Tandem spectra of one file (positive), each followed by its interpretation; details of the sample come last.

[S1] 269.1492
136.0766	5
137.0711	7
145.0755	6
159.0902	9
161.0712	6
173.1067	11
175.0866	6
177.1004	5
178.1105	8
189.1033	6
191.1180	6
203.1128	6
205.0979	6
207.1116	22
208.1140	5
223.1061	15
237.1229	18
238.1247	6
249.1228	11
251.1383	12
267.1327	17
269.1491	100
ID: Assigned ions: 251.1383 C13H19N2O3+, 237.1229 C12H17N2O3+, 223.1061 C11H15N2O3+, 207.1116 C11H15N2O2+, 173.1067 C11H13N2+, 137.0711 C7H9N2O+. C13H21N2O4+; most likely C13H20N2O4 as [M+H]+. No structure assigned. Confidence 0.92. Eluted at 0.6 min.

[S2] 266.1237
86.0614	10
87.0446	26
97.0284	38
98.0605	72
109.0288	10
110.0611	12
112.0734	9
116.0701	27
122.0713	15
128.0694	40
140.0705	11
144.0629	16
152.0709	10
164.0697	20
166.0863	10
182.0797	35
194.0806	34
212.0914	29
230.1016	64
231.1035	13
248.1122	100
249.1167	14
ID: Fragment formulas: 248.1122 C10H18NO6+, 230.1016 C10H16NO5+, 98.0605 C5H8NO+. C10H20NO7+; most likely C10H19NO7 as [M+H]+. No structure assigned. Likely class: Carboxylic acids and derivatives. Confidence 0.95. Eluted at 0.3 min.
Possible structures for C10H19NO7 [M+H]+ (probability): 1-[(3-carboxypropyl)amino]-1-deoxy-fructofuranose, O=C(O)CCCNCC1(O)OC(CO)C(O)C1O (30%) | O=C(O)CCCNCC1(O)OCC(O)C(O)C1O (9%) | O=C(O)CCCNC1C(O)OC(CO)C(O)C1O (6%) | O=C(O)CCCNCC(=O)C(O)C(O)C(O)CO (4%) | O=C(O)CCCNCC1OC(O)(CO)C(O)C1O (3%) | not listed (48%)

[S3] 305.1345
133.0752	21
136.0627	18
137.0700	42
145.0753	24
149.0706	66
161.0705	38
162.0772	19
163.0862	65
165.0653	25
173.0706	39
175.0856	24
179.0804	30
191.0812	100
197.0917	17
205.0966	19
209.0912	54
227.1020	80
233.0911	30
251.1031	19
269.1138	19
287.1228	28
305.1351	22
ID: Fragment formulas: 227.1020 C10H15N2O4+, 191.0812 C10H11N2O2+. Level 3: C12H20N2O7 | [M+H]+ | Deoxyfructosazine or isomer | OCC(O)C(O)Cc1cnc(C(O)C(O)C(O)CO)cn1. Eluted at 0.4 min.

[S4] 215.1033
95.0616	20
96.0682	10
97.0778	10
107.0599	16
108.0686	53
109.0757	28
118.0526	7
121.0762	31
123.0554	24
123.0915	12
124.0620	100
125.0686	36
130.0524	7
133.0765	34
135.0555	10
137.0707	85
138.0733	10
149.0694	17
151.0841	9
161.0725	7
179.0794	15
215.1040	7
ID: Peaks explained: 137.0707 C7H9N2O+, 133.0765 C8H9N2+, 121.0762 C7H9N2+, 109.0757 C6H9N2+. C9H15N2O4+; most likely C9H14N2O4 as [M+H]+. No structure assigned. Confidence 1.00. Eluted at 0.8 min.
Possible structures for C9H14N2O4 [M+H]+ (probability): 1-(6-methylpyrazin-2-yl)butane-1,2,3,4-tetrol, Cc1cncc(C(O)C(O)C(O)CO)n1 (21%) | 1-(5-methylpyrazin-2-yl)butane-1,2,3,4-tetrol, Cc1cnc(C(O)C(O)C(O)CO)cn1 (11%) | not listed (68%)

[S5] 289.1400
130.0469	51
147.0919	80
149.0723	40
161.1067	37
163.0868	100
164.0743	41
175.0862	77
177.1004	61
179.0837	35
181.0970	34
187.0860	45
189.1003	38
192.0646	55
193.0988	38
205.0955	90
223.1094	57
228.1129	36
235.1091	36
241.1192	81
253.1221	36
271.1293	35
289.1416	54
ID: Assigned ions: 241.1192 C11H17N2O4+, 205.0955 C11H13N2O2+, 192.0646 C10H10NO3+, 175.0862 C10H11N2O+, 163.0868 C9H11N2O+, 147.0919 C9H11N2+. C12H21N2O6+; most likely C12H20N2O6 as [M+H]+. No structure assigned. Confidence 0.97. Eluted at 0.6 min.

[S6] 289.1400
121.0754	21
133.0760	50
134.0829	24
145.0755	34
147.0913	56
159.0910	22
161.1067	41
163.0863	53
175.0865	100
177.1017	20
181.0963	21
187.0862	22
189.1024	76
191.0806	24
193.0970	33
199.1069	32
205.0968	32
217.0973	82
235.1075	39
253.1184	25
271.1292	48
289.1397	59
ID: Main product ions: 217.0973 C12H13N2O2+, 189.1024 C11H13N2O+, 175.0865 C10H11N2O+, 163.0863 C9H11N2O+, 147.0913 C9H11N2+, 133.0760 C8H9N2+. C12H21N2O6+; most likely C12H20N2O6 as [M+H]+. No structure assigned. Likely class: Diazines. Confidence 1.00. Eluted at 0.9 min.
Possible structures for C12H20N2O6 [M+H]+ (probability): 4-[6-(2,3,4-trihydroxybutyl)pyrazin-2-yl]butane-1,2,3-triol, OCC(O)C(O)Cc1cncc(CC(O)C(O)CO)n1 (9%) | 4-[5-(2,3,4-trihydroxybutyl)pyrazin-2-yl]butane-1,2,3-triol, OCC(O)C(O)Cc1cnc(CC(O)C(O)CO)cn1 (in silico) (6%) | not listed (85%)

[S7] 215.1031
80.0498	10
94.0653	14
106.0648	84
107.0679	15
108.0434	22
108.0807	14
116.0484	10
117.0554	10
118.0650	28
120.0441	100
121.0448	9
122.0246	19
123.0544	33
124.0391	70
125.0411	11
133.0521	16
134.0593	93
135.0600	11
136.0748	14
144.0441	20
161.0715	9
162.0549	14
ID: Main product ions: 134.0593 C8H8NO+, 124.0391 C6H6NO2+, 120.0441 C7H6NO+, 106.0648 C7H8N+. C9H15N2O4+; most likely C9H14N2O4 as [M+H]+. No structure assigned. Confidence 0.99. Eluted at 0.6 min.

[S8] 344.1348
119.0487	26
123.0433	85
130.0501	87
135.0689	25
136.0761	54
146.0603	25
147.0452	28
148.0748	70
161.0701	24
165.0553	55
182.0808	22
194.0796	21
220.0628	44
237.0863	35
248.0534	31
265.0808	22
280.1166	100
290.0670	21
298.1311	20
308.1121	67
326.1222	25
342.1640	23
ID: Fragment formulas: 308.1121 C15H18NO6+, 280.1166 C14H18NO5+, 165.0553 C9H9O3+, 148.0748 C9H10NO+, 130.0501 C5H8NO3+, 123.0433 C7H7O2+. C15H22NO8+; most likely C15H21NO8 as [M+H]+. No structure assigned. Confidence 0.97. Eluted at 0.8 min.

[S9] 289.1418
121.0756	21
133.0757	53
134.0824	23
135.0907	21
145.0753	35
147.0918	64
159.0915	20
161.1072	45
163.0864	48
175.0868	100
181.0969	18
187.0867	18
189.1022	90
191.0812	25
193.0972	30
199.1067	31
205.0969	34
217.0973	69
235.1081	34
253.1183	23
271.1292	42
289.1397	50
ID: Peaks explained: 189.1022 C11H13N2O+, 175.0868 C10H11N2O+. C12H21N2O6+; most likely C12H20N2O6 as [M+H]+. No structure assigned. Confidence 1.00. Eluted at 0.9 min.
Possible structures for C12H20N2O6 [M+H]+ (probability): 4-[6-(2,3,4-trihydroxybutyl)pyrazin-2-yl]butane-1,2,3-triol, OCC(O)C(O)Cc1cncc(CC(O)C(O)CO)n1 (9%) | 4-[5-(2,3,4-trihydroxybutyl)pyrazin-2-yl]butane-1,2,3-triol, OCC(O)C(O)Cc1cnc(CC(O)C(O)CO)cn1 (in silico) (6%) | not listed (85%)

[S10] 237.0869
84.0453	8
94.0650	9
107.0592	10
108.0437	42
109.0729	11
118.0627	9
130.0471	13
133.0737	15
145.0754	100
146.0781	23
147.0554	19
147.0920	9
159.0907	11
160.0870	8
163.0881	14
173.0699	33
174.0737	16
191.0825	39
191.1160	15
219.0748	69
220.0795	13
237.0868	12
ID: Fragment formulas: 219.0748 C11H11N2O3+, 145.0754 C9H9N2+. Ion formula C11H13N2O4+; adduct and structure open. Confidence 1.00. Eluted at 0.7 min.

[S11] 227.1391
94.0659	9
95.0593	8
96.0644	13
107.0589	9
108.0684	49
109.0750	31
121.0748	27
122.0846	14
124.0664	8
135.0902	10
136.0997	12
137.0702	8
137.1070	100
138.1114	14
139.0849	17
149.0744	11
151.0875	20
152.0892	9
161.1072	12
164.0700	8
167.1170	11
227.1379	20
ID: Assigned ions: 151.0875 C8H11N2O+, 137.1070 C8H13N2+, 121.0748 C7H9N2+, 109.0750 C6H9N2+. C11H19N2O3+; most likely C11H18N2O3 as [M+H]+. No structure assigned. Confidence 0.94. Eluted at 0.4 min.

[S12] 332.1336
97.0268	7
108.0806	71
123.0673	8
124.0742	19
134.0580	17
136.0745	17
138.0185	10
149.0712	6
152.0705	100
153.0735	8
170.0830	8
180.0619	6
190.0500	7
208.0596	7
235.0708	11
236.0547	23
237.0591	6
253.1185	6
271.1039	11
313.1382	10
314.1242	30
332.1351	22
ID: C14H22NO8+; most likely C14H21NO8 as [M+H]+. No structure assigned. Confidence 0.99. Eluted at 0.7 min.
Possible structures for C14H21NO8 [M+H]+ (probability): Cc1ncc(COCC2OC(O)C(O)C(O)C2O)c(CO)c1O (7%) | Pyridoxine + O-Hex, Cc1ncc(COC2OC(CO)C(O)C(O)C2O)c(CO)c1O (4%) | not listed (89%)

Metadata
Species: Solanum tuberosum
MS platform: maXis Impact
Study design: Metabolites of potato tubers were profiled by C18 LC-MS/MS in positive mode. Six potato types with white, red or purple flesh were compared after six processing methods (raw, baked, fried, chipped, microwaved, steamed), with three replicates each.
Material: potato tuber
Flesh color: Purple
Method: C18 reversed-phase, positive polarity, maXis Impact
Strain: All Blue
Treatment: Chips
Study: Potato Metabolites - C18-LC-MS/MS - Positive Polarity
